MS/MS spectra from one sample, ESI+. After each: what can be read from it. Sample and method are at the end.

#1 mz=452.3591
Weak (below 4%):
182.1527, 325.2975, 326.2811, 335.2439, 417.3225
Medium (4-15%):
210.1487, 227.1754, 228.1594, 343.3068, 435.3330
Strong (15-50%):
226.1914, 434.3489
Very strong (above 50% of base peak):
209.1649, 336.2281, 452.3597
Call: Likely formula C24H45N5O3 ([M+H]+, ion C24H46N5O3+). Eluted at 42.8 min.
Peak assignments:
  209.1649: C12H21N2O+
  210.1487: C12H20NO2+
  226.1914: C12H24N3O+
  227.1754: C12H23N2O2+
  228.1594: C12H22NO3+
  336.2281: C18H30N3O3+
  343.3068: C18H39N4O2+
  434.3489: C24H44N5O2+ (loss of H2O)
  435.3330: C24H43N4O3+ (loss of NH3)
  452.3597: precursor

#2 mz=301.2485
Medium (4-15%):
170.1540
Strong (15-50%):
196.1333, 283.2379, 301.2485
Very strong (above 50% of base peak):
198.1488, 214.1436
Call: Likely formula C16H32N2O3 ([M+H]+, ion C16H33N2O3+). Eluted at 43.2 min.
Peak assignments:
  170.1540: C10H20NO+
  198.1488: C11H20NO2+
  214.1436: C11H20NO3+ (loss of C5H13N)
  283.2379: C16H31N2O2+ (loss of H2O)
  301.2485: precursor

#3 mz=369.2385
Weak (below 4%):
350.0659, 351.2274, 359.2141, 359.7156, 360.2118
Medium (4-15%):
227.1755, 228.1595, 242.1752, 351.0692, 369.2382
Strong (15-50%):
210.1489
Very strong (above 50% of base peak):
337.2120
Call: Ion formula probably C19H33N2O5+. Eluted at 43.6 min.
Peak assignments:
  210.1489: C12H20NO2+
  227.1755: C12H23N2O2+
  228.1595: C12H22NO3+
  242.1752: C13H24NO3+
  337.2120: C18H29N2O4+ (loss of CH4O)
  369.2382: precursor

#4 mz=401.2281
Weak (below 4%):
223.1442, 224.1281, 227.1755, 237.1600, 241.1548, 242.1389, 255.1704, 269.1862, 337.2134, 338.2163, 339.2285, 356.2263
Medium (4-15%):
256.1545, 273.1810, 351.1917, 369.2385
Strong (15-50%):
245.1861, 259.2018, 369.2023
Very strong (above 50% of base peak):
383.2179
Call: Likely formula C19H32N2O7 ([M+H]+, ion C19H33N2O7+). Eluted at 41.9 min.
Peak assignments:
  245.1861: C12H25N2O3+
  256.1545: C13H22NO4+
  259.2018: C13H27N2O3+
  273.1810: C13H25N2O4+
  351.1917: C18H27N2O5+ (loss of CH6O2)
  369.2023: C18H29N2O6+ (loss of CH4O)
  383.2179: C19H31N2O6+ (loss of H2O)

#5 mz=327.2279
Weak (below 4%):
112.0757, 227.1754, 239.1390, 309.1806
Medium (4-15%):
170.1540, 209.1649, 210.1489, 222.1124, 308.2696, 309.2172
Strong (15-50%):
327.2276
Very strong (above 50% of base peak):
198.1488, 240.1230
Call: Ion formula probably C17H31N2O4+. Eluted at 44.6 min.
Peak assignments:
  170.1540: C10H20NO+
  198.1488: C11H20NO2+
  209.1649: C12H21N2O+
  210.1489: C12H20NO2+
  240.1230: C12H18NO4+ (loss of C5H13N)
  309.2172: C17H29N2O3+ (loss of H2O)
  327.2276: precursor

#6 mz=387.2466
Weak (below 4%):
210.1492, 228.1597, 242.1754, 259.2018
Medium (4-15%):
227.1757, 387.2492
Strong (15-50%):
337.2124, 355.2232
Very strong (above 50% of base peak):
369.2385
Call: Likely formula C19H34N2O6 ([M+H]+, ion C19H35N2O6+). Eluted at 42.0 min.
Ranked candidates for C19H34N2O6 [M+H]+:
  COC(=O)CCCCC(=O)NCCCCCCNC(=O)CCCCC(=O)O (in silico) (0.14)
  something else (0.86)
Peak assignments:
  227.1757: C12H23N2O2+
  337.2124: C18H29N2O4+ (loss of CH6O2)
  355.2232: C18H31N2O5+ (loss of CH4O)
  369.2385: C19H33N2O5+ (loss of H2O)
  387.2492: precursor

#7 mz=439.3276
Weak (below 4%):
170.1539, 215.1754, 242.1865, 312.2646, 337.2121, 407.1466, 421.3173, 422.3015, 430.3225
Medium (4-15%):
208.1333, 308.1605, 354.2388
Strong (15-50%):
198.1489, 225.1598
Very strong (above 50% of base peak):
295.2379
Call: Ion formula C23H43N4O4+; adduct and structure open. Eluted at 41.9 min.
Peak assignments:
  198.1489: C11H20NO2+
  208.1333: C12H18NO2+
  225.1598: C12H21N2O2+
  295.2379: C17H31N2O2+
  354.2388: C18H32N3O4+ (loss of C5H11N)

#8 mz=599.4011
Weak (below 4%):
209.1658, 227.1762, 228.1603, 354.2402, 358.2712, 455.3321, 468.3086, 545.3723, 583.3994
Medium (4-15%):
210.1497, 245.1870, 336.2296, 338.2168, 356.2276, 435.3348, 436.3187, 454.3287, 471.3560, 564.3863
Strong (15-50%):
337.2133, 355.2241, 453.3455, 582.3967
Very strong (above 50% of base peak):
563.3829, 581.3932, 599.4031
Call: Likely formula C30H54N4O8 ([M+H]+, ion C30H55N4O8+). Eluted at 42.3 min.
Ranked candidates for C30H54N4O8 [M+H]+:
  O=C(O)CCCCC(=O)NCCCCCCNC(=O)CCCCC(=O)NCCCCCCNC(=O)CCCCC(=O)O (in silico) (0.13)
  O=C(O)CCCCCNC(=O)CCCCCNC(=O)CCCCCNC(=O)CCCCCNC(=O)CCCCC(=O)O (0.05)
  O=C(O)CCCCCNC(=O)CCCCCNC(=O)CCCCC(=O)NCCCCCC(=O)NCCCCCC(=O)O (0.03)
  something else (0.79)
Peak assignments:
  210.1497: C12H20NO2+
  245.1870: C12H25N2O3+
  337.2133: C18H29N2O4+
  355.2241: C18H31N2O5+
  453.3455: C24H45N4O4+
  563.3829: C30H51N4O6+ (loss of 2 H2O)
  581.3932: C30H53N4O7+ (loss of H2O)
  599.4031: precursor

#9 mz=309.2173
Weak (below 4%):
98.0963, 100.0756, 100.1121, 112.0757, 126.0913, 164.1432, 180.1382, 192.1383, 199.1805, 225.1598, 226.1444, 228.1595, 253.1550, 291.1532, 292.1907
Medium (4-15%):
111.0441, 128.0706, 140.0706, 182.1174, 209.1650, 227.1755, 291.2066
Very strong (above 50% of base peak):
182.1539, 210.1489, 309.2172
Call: Likely formula C17H28N2O3 ([M+H]+, ion C17H29N2O3+). Eluted at 42.2 min.
Peak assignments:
  100.1121: C6H14N+
  111.0441: C6H7O2+
  112.0757: C6H10NO+
  128.0706: C6H10NO2+
  140.0706: C7H10NO2+
  182.1174: C10H16NO2+
  182.1539: C11H20NO+
  209.1650: C12H21N2O+
  210.1489: C12H20NO2+ (loss of C5H9NO)
  227.1755: C12H23N2O2+ (loss of C5H6O)
  291.2066: C17H27N2O2+ (loss of H2O)
  309.2172: precursor

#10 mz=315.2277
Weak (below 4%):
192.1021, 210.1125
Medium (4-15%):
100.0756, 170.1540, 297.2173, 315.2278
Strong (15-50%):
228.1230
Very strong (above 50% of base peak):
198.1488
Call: Likely formula C16H30N2O4 ([M+H]+, ion C16H31N2O4+). Eluted at 43.8 min.
Ranked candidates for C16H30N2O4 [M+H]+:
  CCCCCNC(=O)CCCCC(=O)NCCCCC(=O)O (in silico) (0.11)
  something else (0.89)
Peak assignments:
  100.0756: C5H10NO+
  170.1540: C10H20NO+
  198.1488: C11H20NO2+
  228.1230: C11H18NO4+ (loss of C5H13N)
  297.2173: C16H29N2O3+ (loss of H2O)
  315.2278: precursor

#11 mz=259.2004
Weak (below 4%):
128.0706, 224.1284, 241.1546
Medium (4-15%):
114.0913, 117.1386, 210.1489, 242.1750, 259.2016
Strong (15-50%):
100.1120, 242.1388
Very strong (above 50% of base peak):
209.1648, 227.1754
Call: Likely formula C13H26N2O3 ([M+H]+, ion C13H27N2O3+). Eluted at 42.1 min.
Ranked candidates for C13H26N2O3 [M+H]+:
  methyl 6-(6-aminohexylamino)-6-oxohexanoate, COC(=O)CCCCC(=O)NCCCCCCN (0.47)
  7-(6-aminohexylamino)-7-oxoheptanoic acid, NCCCCCCNC(=O)CCCCCC(=O)O (0.09)
  something else (0.44)
Peak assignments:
  100.1120: C6H14N+
  114.0913: C6H12NO+
  117.1386: C6H17N2+
  209.1648: C12H21N2O+ (loss of CH6O2)
  210.1489: C12H20NO2+ (loss of CH7NO)
  227.1754: C12H23N2O2+ (loss of CH4O)
  242.1750: C13H24NO3+ (loss of NH3)
  259.2016: precursor

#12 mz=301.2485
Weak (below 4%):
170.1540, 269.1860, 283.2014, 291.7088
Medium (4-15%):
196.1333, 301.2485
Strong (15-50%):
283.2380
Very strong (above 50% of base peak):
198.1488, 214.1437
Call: Likely formula C16H32N2O3 ([M+H]+, ion C16H33N2O3+). Eluted at 43.8 min.
Peak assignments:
  198.1488: C11H20NO2+
  214.1437: C11H20NO3+ (loss of C5H13N)
  283.2380: C16H31N2O2+ (loss of H2O)
  301.2485: precursor

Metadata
Source given for the study: environmental samples
Mass spectrometer: LTQ Orbitrap Velos Pro
Treatment: DBNPA biocide
Material: stream water
Setting: East Elk stream
Health: hydraulic fracturing unimpacted
Time: day 0
Microcosm type: abiotic
Title: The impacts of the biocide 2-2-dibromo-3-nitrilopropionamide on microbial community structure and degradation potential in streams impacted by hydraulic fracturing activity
